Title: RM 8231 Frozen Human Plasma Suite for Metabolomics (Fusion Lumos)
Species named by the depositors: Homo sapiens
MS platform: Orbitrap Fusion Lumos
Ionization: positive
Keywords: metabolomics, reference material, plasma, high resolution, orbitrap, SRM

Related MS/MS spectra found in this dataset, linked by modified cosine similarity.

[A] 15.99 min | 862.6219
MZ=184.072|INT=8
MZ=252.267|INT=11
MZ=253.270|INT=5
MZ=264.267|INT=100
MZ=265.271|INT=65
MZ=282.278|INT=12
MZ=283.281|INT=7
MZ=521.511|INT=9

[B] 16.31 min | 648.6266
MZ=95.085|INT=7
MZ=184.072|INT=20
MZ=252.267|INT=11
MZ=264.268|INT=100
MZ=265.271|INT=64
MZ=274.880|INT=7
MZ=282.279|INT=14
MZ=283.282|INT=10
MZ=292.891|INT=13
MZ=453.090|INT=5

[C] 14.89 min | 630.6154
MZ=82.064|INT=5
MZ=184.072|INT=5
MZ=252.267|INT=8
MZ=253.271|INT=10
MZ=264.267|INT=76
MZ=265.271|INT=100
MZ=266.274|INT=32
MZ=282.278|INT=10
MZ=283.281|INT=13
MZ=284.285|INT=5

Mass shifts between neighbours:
A - C: 232.007 (+C4H8O11)
B - C: 18.011 (+H2O)

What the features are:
C: Fragments are those of a ceramide. Mass fits Cer 18:1;O2/24:1, C42H81NO3, as [M+H-H2O]+. Double-bond positions are not determined.
A: Likely formula C46H87NO13 ([M+H]+, ion C46H88NO13+).
B: Head-group and chain ions give ceramide: Cer 18:1;O2/24:1, C42H81NO3, [M+H]+.
